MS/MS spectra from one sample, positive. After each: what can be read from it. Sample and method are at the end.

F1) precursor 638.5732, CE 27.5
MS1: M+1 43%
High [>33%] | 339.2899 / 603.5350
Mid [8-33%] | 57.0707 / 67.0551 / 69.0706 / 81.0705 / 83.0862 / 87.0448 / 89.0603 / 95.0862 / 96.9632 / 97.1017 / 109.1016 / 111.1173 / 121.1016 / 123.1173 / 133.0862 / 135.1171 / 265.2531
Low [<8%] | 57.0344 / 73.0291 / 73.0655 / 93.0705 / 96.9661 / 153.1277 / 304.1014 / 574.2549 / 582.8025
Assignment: [M+NH4]+ of DG 18:1_18:1, C39H72O5 (rule-based lipid annotation). Chain lengths come from the fragments; sn-positions and double-bond positions are open. Elutes at 33.9 min.
Annotated peaks: m/z 57.0344 C3H5O+; m/z 57.0707 C4H9+; m/z 67.0551 C5H7+; m/z 69.0706 C5H9+; m/z 73.0291 C3H5O2+; m/z 73.0655 C4H9O+; m/z 81.0705 C6H9+; m/z 83.0862 C6H11+; m/z 87.0448 C4H7O2+; m/z 93.0705 C7H9+; m/z 95.0862 C7H11+; m/z 97.1017 C7H13+; m/z 109.1016 C8H13+; m/z 111.1173 C8H15+; m/z 153.1277 C10H17O+; m/z 265.2531 C18H33O+; m/z 339.2899 C21H39O3+

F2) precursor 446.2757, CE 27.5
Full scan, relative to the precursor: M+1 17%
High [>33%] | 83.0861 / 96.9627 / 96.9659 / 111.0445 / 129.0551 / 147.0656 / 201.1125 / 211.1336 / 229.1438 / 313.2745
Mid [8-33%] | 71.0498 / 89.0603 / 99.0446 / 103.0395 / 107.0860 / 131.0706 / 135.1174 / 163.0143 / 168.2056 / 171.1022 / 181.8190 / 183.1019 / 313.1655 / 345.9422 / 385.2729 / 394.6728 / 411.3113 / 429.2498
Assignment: Tentative composition C22H40NO8+. Confidence 0.75. Elutes at 33.9 min.
Annotated peaks: m/z 71.0498 C4H7O+; m/z 83.0861 C6H11+; m/z 89.0603 C4H9O2+; m/z 99.0446 C5H7O2+; m/z 103.0395 C4H7O3+; m/z 107.0860 C8H11+; m/z 111.0445 C6H7O2+; m/z 129.0551 C6H9O3+; m/z 131.0706 C6H11O3+; m/z 147.0656 C6H11O4+; m/z 171.1022 C9H15O3+; m/z 183.1019 C10H15O3+; m/z 201.1125 C10H17O4+; m/z 211.1336 C12H19O3+; m/z 229.1438 C12H21O4+; m/z 313.1655 C16H25O6+; m/z 313.2745 C19H37O3+; m/z 429.2498 C22H37O8+ (NH3 lost)

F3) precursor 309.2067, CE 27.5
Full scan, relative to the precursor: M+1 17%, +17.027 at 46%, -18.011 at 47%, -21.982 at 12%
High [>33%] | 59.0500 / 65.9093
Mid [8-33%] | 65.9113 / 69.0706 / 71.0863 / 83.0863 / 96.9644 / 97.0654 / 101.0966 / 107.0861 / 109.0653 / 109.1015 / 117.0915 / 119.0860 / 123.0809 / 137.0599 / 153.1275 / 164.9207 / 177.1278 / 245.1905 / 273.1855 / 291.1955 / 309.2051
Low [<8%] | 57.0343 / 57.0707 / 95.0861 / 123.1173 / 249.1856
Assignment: Composition C18H29O4+; not identified further. Confidence 0.96. Elutes at 33.9 min.
Annotated peaks: m/z 57.0343 C3H5O+; m/z 57.0707 C4H9+; m/z 59.0500 C3H7O+; m/z 69.0706 C5H9+; m/z 71.0863 C5H11+; m/z 83.0863 C6H11+; m/z 95.0861 C7H11+; m/z 97.0654 C6H9O+; m/z 101.0966 C6H13O+; m/z 107.0861 C8H11+; m/z 109.0653 C7H9O+; m/z 109.1015 C8H13+; m/z 117.0915 C6H13O2+; m/z 119.0860 C9H11+; m/z 123.0809 C8H11O+; m/z 137.0599 C8H9O2+; m/z 153.1275 C10H17O+; m/z 177.1278 C12H17O+; m/z 245.1905 C17H25O+ (CH2O2 + H2O lost); m/z 249.1856 C16H25O2+ (C2H4O2 lost); m/z 273.1855 C18H25O2+ (2 H2O lost); m/z 309.2051 precursor

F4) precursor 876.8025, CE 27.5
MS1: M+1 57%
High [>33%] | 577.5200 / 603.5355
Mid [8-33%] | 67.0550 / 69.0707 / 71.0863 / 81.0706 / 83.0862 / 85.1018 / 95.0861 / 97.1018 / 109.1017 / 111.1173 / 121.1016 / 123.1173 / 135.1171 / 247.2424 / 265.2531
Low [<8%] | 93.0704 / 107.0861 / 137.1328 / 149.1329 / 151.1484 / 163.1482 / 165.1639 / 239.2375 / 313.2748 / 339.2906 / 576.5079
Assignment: Level 3: TG 52:2 | C55H102O6 | [M+NH4]+. Elutes at 33.9 min.
Annotated peaks: m/z 67.0550 C5H7+; m/z 69.0707 C5H9+; m/z 71.0863 C5H11+; m/z 81.0706 C6H9+; m/z 83.0862 C6H11+; m/z 85.1018 C6H13+; m/z 95.0861 C7H11+; m/z 97.1018 C7H13+; m/z 107.0861 C8H11+; m/z 109.1017 C8H13+; m/z 111.1173 C8H15+; m/z 137.1328 C10H17+; m/z 151.1484 C11H19+; m/z 239.2375 C16H31O+; m/z 247.2424 C18H31+; m/z 265.2531 C18H33O+; m/z 339.2906 C21H39O3+; m/z 577.5200 C37H69O4+; m/z 603.5355 C39H71O4+

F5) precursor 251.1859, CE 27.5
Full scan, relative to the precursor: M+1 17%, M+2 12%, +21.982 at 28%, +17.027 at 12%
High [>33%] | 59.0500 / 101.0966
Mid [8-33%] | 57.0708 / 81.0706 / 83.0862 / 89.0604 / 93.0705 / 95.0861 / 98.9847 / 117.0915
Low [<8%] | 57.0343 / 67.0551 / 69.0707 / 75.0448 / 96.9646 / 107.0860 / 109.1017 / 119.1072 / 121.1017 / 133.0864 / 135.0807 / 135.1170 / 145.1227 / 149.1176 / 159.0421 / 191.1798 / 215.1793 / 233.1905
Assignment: Likely formula C12H26O5 ([M+H]+, ion C12H27O5+). Confidence 0.98. Elutes at 33.9 min.
Annotated peaks: m/z 57.0343 C3H5O+; m/z 57.0708 C4H9+; m/z 59.0500 C3H7O+; m/z 67.0551 C5H7+; m/z 69.0707 C5H9+; m/z 75.0448 C3H7O2+; m/z 81.0706 C6H9+; m/z 83.0862 C6H11+; m/z 89.0604 C4H9O2+; m/z 93.0705 C7H9+; m/z 95.0861 C7H11+; m/z 101.0966 C6H13O+; m/z 107.0860 C8H11+; m/z 109.1017 C8H13+; m/z 117.0915 C6H13O2+; m/z 119.1072 C6H15O2+; m/z 133.0864 C6H13O3+; m/z 135.0807 C9H11O+

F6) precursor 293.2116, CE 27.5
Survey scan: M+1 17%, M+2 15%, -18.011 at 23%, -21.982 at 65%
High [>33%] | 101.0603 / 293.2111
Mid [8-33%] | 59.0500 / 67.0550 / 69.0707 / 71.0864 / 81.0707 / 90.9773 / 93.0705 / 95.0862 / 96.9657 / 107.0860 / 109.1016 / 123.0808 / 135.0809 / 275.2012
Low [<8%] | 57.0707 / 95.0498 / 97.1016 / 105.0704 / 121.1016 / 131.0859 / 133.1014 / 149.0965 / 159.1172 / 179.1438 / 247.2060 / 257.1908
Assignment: Composition C18H29O3+; not identified further. Confidence 1.00. Elutes at 33.9 min.
Annotated peaks: m/z 57.0707 C4H9+; m/z 59.0500 C3H7O+; m/z 67.0550 C5H7+; m/z 69.0707 C5H9+; m/z 71.0864 C5H11+; m/z 81.0707 C6H9+; m/z 93.0705 C7H9+; m/z 95.0498 C6H7O+; m/z 95.0862 C7H11+; m/z 97.1016 C7H13+; m/z 101.0603 C5H9O2+; m/z 105.0704 C8H9+; m/z 107.0860 C8H11+; m/z 109.1016 C8H13+; m/z 123.0808 C8H11O+; m/z 131.0859 C10H11+; m/z 133.1014 C10H13+; m/z 135.0809 C9H11O+; m/z 149.0965 C10H13O+; m/z 159.1172 C12H15+; m/z 179.1438 C12H19O+; m/z 247.2060 C17H27O+ (CH2O2 lost); m/z 257.1908 C18H25O+ (2 H2O lost); m/z 275.2012 C18H27O2+ (H2O lost); m/z 293.2111 precursor

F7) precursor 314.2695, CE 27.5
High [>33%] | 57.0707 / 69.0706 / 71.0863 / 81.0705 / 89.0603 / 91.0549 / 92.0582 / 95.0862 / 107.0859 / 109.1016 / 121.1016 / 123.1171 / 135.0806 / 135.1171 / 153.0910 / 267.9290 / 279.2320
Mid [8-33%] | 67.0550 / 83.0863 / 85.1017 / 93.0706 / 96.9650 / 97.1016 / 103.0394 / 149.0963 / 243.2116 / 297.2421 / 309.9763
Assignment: Composition C18H36NO3+; not identified further. Confidence 1.00. Elutes at 33.9 min.
Annotated peaks: m/z 57.0707 C4H9+; m/z 67.0550 C5H7+; m/z 69.0706 C5H9+; m/z 71.0863 C5H11+; m/z 81.0705 C6H9+; m/z 83.0863 C6H11+; m/z 85.1017 C6H13+; m/z 91.0549 C7H7+; m/z 93.0706 C7H9+; m/z 95.0862 C7H11+; m/z 97.1016 C7H13+; m/z 103.0394 C4H7O3+; m/z 107.0859 C8H11+; m/z 109.1016 C8H13+; m/z 135.0806 C9H11O+; m/z 149.0963 C10H13O+; m/z 153.0910 C9H13O2+; m/z 243.2116 C18H27+ (H9NO3 lost)

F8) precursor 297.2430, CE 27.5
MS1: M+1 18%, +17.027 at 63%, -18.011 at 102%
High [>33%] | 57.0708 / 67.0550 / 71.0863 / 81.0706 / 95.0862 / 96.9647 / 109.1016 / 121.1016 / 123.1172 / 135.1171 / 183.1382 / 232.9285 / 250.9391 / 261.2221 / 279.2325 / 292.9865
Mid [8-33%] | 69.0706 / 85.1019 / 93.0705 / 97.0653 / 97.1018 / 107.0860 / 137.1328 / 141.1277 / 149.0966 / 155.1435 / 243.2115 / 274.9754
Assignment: Composition C18H33O3+; not identified further. Confidence 1.00. Elutes at 33.9 min.
Annotated peaks: m/z 57.0708 C4H9+; m/z 67.0550 C5H7+; m/z 69.0706 C5H9+; m/z 71.0863 C5H11+; m/z 81.0706 C6H9+; m/z 85.1019 C6H13+; m/z 93.0705 C7H9+; m/z 95.0862 C7H11+; m/z 97.0653 C6H9O+; m/z 97.1018 C7H13+; m/z 107.0860 C8H11+; m/z 109.1016 C8H13+; m/z 137.1328 C10H17+; m/z 141.1277 C9H17O+; m/z 149.0966 C10H13O+; m/z 155.1435 C10H19O+; m/z 183.1382 C11H19O2+; m/z 243.2115 C18H27+ (3 H2O lost); m/z 261.2221 C18H29O+ (2 H2O lost); m/z 279.2325 C18H31O2+ (H2O lost)

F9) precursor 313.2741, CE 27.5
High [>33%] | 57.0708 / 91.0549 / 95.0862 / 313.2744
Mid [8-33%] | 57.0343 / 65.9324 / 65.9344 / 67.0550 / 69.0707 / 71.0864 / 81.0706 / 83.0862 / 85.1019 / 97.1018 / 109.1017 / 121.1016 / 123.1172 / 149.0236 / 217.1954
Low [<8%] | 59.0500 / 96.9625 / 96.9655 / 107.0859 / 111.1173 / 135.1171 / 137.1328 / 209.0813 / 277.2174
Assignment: Composition C19H37O3+; not identified further. Possibly formed in the source. Confidence 1.00. Elutes at 34.0 min.
Annotated peaks: m/z 57.0343 C3H5O+; m/z 57.0708 C4H9+; m/z 59.0500 C3H7O+; m/z 67.0550 C5H7+; m/z 69.0707 C5H9+; m/z 71.0864 C5H11+; m/z 81.0706 C6H9+; m/z 83.0862 C6H11+; m/z 85.1019 C6H13+; m/z 91.0549 C7H7+; m/z 95.0862 C7H11+; m/z 97.1018 C7H13+; m/z 107.0859 C8H11+; m/z 109.1017 C8H13+; m/z 111.1173 C8H15+; m/z 137.1328 C10H17+; m/z 217.1954 C16H25+ (C3H12O3 lost); m/z 313.2744 precursor

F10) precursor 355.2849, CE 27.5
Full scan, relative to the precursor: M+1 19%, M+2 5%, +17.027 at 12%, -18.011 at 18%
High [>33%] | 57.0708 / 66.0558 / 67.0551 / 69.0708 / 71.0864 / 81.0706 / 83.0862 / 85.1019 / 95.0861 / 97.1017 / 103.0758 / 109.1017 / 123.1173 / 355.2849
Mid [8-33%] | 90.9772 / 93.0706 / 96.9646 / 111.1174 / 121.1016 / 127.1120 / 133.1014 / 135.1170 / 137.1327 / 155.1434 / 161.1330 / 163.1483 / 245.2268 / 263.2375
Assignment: Composition C21H39O4+; not identified further. Possibly formed in the source. Confidence 1.00. Elutes at 34.0 min.
Annotated peaks: m/z 57.0708 C4H9+; m/z 67.0551 C5H7+; m/z 69.0708 C5H9+; m/z 71.0864 C5H11+; m/z 81.0706 C6H9+; m/z 83.0862 C6H11+; m/z 85.1019 C6H13+; m/z 93.0706 C7H9+; m/z 95.0861 C7H11+; m/z 97.1017 C7H13+; m/z 103.0758 C5H11O2+; m/z 109.1017 C8H13+; m/z 111.1174 C8H15+; m/z 127.1120 C8H15O+; m/z 133.1014 C10H13+; m/z 137.1327 C10H17+; m/z 155.1434 C10H19O+; m/z 161.1330 C12H17+; m/z 163.1483 C12H19+; m/z 245.2268 C18H29+; m/z 263.2375 C18H31O+ (C3H8O3 lost); m/z 355.2849 precursor

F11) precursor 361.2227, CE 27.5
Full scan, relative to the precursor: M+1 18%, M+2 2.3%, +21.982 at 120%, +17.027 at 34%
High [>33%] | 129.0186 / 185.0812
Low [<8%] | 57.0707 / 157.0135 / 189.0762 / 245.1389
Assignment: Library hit: Tributyl citrate; C18H32O7; [M+H]+; CCCCOC(=O)CC(O)(CC(=O)OCCCC)C(=O)OCCCC. Elutes at 34.0 min.
Annotated peaks: m/z 57.0707 C4H9+; m/z 129.0186 C5H5O4+; m/z 157.0135 C6H5O5+; m/z 185.0812 C9H13O4+

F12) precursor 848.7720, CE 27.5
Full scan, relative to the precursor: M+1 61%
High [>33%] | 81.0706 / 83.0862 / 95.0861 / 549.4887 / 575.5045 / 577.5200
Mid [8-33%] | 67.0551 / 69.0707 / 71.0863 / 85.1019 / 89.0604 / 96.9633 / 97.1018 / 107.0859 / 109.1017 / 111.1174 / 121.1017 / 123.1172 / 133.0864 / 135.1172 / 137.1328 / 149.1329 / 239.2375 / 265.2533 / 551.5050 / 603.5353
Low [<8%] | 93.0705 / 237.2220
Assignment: triacylglycerol; TG 50:2; C53H98O6; [M+NH4]+. Elutes at 34.0 min.
Annotated peaks: m/z 67.0551 C5H7+; m/z 69.0707 C5H9+; m/z 71.0863 C5H11+; m/z 81.0706 C6H9+; m/z 83.0862 C6H11+; m/z 85.1019 C6H13+; m/z 93.0705 C7H9+; m/z 95.0861 C7H11+; m/z 97.1018 C7H13+; m/z 107.0859 C8H11+; m/z 109.1017 C8H13+; m/z 111.1174 C8H15+; m/z 137.1328 C10H17+; m/z 237.2220 C16H29O+; m/z 239.2375 C16H31O+; m/z 265.2533 C18H33O+; m/z 549.4887 C35H65O4+; m/z 551.5050 C35H67O4+; m/z 575.5045 C37H67O4+; m/z 577.5200 C37H69O4+

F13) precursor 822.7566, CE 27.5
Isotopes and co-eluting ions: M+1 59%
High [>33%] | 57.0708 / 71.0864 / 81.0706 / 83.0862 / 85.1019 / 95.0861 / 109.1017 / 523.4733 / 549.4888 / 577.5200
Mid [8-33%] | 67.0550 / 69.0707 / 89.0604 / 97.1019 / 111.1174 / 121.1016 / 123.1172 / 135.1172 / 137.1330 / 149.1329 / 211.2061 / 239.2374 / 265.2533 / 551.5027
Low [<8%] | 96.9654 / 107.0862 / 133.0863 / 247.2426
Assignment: Level 3: TG 48:1 | C51H96O6 | [M+NH4]+. Elutes at 34.0 min.
Annotated peaks: m/z 57.0708 C4H9+; m/z 67.0550 C5H7+; m/z 69.0707 C5H9+; m/z 71.0864 C5H11+; m/z 81.0706 C6H9+; m/z 83.0862 C6H11+; m/z 85.1019 C6H13+; m/z 95.0861 C7H11+; m/z 97.1019 C7H13+; m/z 107.0862 C8H11+; m/z 109.1017 C8H13+; m/z 111.1174 C8H15+; m/z 137.1330 C10H17+; m/z 211.2061 C14H27O+; m/z 239.2374 C16H31O+; m/z 247.2426 C18H31+; m/z 265.2533 C18H33O+; m/z 523.4733 C33H63O4+; m/z 549.4888 C35H65O4+; m/z 577.5200 C37H69O4+

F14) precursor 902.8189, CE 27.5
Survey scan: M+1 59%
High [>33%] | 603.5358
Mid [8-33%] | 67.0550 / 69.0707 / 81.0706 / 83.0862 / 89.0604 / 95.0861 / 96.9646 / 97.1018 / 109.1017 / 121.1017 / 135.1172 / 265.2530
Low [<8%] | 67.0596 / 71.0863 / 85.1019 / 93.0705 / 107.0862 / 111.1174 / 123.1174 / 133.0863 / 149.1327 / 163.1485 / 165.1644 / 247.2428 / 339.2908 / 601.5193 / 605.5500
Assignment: Lipid: TG 54:3 (C57H104O6, [M+NH4]+). Elutes at 34.0 min.
Annotated peaks: m/z 67.0550 C5H7+; m/z 69.0707 C5H9+; m/z 81.0706 C6H9+; m/z 83.0862 C6H11+; m/z 95.0861 C7H11+; m/z 97.1018 C7H13+; m/z 109.1017 C8H13+; m/z 111.1174 C8H15+; m/z 247.2428 C18H31+; m/z 265.2530 C18H33O+; m/z 603.5358 C39H71O4+

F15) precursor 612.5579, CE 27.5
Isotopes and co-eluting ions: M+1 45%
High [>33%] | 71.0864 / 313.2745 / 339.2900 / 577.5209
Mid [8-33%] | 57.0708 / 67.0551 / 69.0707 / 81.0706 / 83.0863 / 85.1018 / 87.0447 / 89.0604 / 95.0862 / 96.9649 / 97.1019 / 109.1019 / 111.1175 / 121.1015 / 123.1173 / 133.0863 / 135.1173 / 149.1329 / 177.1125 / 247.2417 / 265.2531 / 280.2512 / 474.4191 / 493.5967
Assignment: Head-group and chain ions give diacylglycerol: DG 16:0_18:1, C37H70O5, [M+NH4]+. Double-bond positions are not determined. Elutes at 34.0 min.
Annotated peaks: m/z 57.0708 C4H9+; m/z 67.0551 C5H7+; m/z 69.0707 C5H9+; m/z 71.0864 C5H11+; m/z 81.0706 C6H9+; m/z 83.0863 C6H11+; m/z 85.1018 C6H13+; m/z 87.0447 C4H7O2+; m/z 95.0862 C7H11+; m/z 97.1019 C7H13+; m/z 109.1019 C8H13+; m/z 111.1175 C8H15+; m/z 265.2531 C18H33O+; m/z 313.2745 C19H37O3+; m/z 339.2900 C21H39O3+; m/z 474.4191 C27H56NO5+; m/z 577.5209 C37H69O4+ (H2O + NH3 lost)

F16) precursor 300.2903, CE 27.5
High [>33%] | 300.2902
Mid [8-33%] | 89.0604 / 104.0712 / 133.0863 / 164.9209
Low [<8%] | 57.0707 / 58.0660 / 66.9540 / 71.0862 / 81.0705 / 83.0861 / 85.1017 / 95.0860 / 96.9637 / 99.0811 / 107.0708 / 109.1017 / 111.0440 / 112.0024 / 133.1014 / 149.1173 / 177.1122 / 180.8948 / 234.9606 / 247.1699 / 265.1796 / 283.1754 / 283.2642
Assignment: Composition C18H38NO2+; not identified further. Confidence 0.99. Elutes at 34.0 min.
Annotated peaks: m/z 57.0707 C4H9+; m/z 58.0660 C3H8N+; m/z 71.0862 C5H11+; m/z 81.0705 C6H9+; m/z 83.0861 C6H11+; m/z 85.1017 C6H13+; m/z 95.0860 C7H11+; m/z 99.0811 C6H11O+; m/z 104.0712 C4H10NO2+; m/z 109.1017 C8H13+; m/z 133.1014 C10H13+; m/z 283.2642 C18H35O2+ (NH3 lost); m/z 300.2902 precursor

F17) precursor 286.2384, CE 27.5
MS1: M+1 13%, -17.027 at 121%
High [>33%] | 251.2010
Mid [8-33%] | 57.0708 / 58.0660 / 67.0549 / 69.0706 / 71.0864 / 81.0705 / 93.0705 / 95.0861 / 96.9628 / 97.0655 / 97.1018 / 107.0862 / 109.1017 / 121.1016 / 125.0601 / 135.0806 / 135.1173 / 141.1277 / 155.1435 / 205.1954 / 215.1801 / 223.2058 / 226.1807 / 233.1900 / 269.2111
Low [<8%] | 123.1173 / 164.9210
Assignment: Composition C16H32NO3+; not identified further. Confidence 0.97. Elutes at 34.0 min.
Annotated peaks: m/z 57.0708 C4H9+; m/z 67.0549 C5H7+; m/z 69.0706 C5H9+; m/z 71.0864 C5H11+; m/z 81.0705 C6H9+; m/z 93.0705 C7H9+; m/z 95.0861 C7H11+; m/z 97.0655 C6H9O+; m/z 97.1018 C7H13+; m/z 107.0862 C8H11+; m/z 109.1017 C8H13+; m/z 125.0601 C7H9O2+; m/z 135.0806 C9H11O+; m/z 141.1277 C9H17O+; m/z 155.1435 C10H19O+; m/z 205.1954 C15H25+ (CH7NO3 lost); m/z 215.1801 C16H23+ (H9NO3 lost); m/z 223.2058 C15H27O+ (CH5NO2 lost); m/z 226.1807 C13H24NO2+ (C3H8O lost); m/z 251.2010 C16H27O2+ (H2O + NH3 lost)

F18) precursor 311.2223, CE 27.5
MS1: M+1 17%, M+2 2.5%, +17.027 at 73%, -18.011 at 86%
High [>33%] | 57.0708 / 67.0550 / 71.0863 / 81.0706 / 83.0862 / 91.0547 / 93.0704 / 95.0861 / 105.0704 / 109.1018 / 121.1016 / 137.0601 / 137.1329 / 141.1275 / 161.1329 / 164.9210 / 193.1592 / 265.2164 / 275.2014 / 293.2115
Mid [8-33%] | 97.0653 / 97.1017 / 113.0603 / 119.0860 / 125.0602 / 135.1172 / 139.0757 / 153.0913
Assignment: Composition C18H31O4+; not identified further. Confidence 1.00. Elutes at 34.0 min.
Annotated peaks: m/z 57.0708 C4H9+; m/z 67.0550 C5H7+; m/z 71.0863 C5H11+; m/z 81.0706 C6H9+; m/z 83.0862 C6H11+; m/z 91.0547 C7H7+; m/z 93.0704 C7H9+; m/z 95.0861 C7H11+; m/z 97.0653 C6H9O+; m/z 97.1017 C7H13+; m/z 105.0704 C8H9+; m/z 109.1018 C8H13+; m/z 113.0603 C6H9O2+; m/z 119.0860 C9H11+; m/z 125.0602 C7H9O2+; m/z 137.0601 C8H9O2+; m/z 137.1329 C10H17+; m/z 139.0757 C8H11O2+; m/z 141.1275 C9H17O+; m/z 153.0913 C9H13O2+; m/z 161.1329 C12H17+; m/z 193.1592 C13H21O+; m/z 275.2014 C18H27O2+ (2 H2O lost); m/z 293.2115 C18H29O3+ (H2O lost)

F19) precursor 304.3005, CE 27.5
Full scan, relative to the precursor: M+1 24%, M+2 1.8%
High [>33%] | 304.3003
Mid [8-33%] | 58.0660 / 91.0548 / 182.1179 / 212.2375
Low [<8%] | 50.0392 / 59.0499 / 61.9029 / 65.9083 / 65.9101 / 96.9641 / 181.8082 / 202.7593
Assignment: Benzododecinium, CCCCCCCCCCCC[N+](C)(C)Cc1ccccc1 or a close isomer (C21H38N, [M]+). Confidence 0.97. Elutes at 34.1 min.
Structure candidates for C21H38N [M]+, most likely first: Benzododecinium, CCCCCCCCCCCC[N+](C)(C)Cc1ccccc1 0.97; not listed 0.03
Annotated peaks: m/z 58.0660 C3H8N+; m/z 91.0548 C7H7+; m/z 212.2375 C14H30N+ (C7H8 lost); m/z 304.3003 precursor

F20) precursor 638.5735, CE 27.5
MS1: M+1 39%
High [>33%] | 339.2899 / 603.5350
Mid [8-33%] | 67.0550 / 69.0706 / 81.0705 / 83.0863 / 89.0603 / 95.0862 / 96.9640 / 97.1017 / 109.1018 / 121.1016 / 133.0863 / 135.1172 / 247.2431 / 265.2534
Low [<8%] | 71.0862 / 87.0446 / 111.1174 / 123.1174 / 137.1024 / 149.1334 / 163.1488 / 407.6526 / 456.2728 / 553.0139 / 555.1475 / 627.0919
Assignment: Lipid: DG 18:1_18:1 (C39H72O5, [M+NH4]+). Chain lengths come from the fragments; sn-positions and double-bond positions are open. Elutes at 34.1 min.
Annotated peaks: m/z 67.0550 C5H7+; m/z 69.0706 C5H9+; m/z 71.0862 C5H11+; m/z 81.0705 C6H9+; m/z 83.0863 C6H11+; m/z 87.0446 C4H7O2+; m/z 95.0862 C7H11+; m/z 97.1017 C7H13+; m/z 109.1018 C8H13+; m/z 111.1174 C8H15+; m/z 163.1488 C12H19+; m/z 247.2431 C18H31+; m/z 265.2534 C18H33O+; m/z 339.2899 C21H39O3+

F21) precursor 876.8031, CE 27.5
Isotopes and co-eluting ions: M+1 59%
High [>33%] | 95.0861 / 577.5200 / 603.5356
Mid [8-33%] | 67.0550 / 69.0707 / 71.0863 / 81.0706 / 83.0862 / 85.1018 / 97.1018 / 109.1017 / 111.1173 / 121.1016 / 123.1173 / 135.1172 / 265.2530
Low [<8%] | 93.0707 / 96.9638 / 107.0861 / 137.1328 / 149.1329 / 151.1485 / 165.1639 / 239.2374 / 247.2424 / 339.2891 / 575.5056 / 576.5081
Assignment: triacylglycerol; TG 52:2; C55H102O6; [M+NH4]+. Only the total of carbons and double bonds is known. Elutes at 34.1 min.
Annotated peaks: m/z 67.0550 C5H7+; m/z 69.0707 C5H9+; m/z 71.0863 C5H11+; m/z 81.0706 C6H9+; m/z 83.0862 C6H11+; m/z 85.1018 C6H13+; m/z 93.0707 C7H9+; m/z 95.0861 C7H11+; m/z 97.1018 C7H13+; m/z 107.0861 C8H11+; m/z 109.1017 C8H13+; m/z 111.1173 C8H15+; m/z 137.1328 C10H17+; m/z 151.1485 C11H19+; m/z 239.2374 C16H31O+; m/z 247.2424 C18H31+; m/z 265.2530 C18H33O+; m/z 577.5200 C37H69O4+; m/z 603.5356 C39H71O4+

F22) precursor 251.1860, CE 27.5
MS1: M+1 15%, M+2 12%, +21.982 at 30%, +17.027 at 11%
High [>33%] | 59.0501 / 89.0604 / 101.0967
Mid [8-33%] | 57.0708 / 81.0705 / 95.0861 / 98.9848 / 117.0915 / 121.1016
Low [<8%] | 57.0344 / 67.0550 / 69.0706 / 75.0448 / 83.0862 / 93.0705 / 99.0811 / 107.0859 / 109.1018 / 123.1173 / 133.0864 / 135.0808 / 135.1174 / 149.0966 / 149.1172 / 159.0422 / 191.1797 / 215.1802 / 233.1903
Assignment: Likely formula C12H26O5 ([M+H]+, ion C12H27O5+). Confidence 0.98. Elutes at 34.1 min.
Annotated peaks: m/z 57.0344 C3H5O+; m/z 57.0708 C4H9+; m/z 59.0501 C3H7O+; m/z 67.0550 C5H7+; m/z 69.0706 C5H9+; m/z 75.0448 C3H7O2+; m/z 81.0705 C6H9+; m/z 83.0862 C6H11+; m/z 89.0604 C4H9O2+; m/z 93.0705 C7H9+; m/z 95.0861 C7H11+; m/z 101.0967 C6H13O+; m/z 107.0859 C8H11+; m/z 109.1018 C8H13+; m/z 117.0915 C6H13O2+; m/z 133.0864 C6H13O3+; m/z 135.0808 C9H11O+

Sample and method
Sample origin: Homo sapiens
MS platform: Thermo Q Exactive Orbitrap
Material: adipose tissue
Extract: hexane phase (neutral lipids)
Clinical group: healthy
This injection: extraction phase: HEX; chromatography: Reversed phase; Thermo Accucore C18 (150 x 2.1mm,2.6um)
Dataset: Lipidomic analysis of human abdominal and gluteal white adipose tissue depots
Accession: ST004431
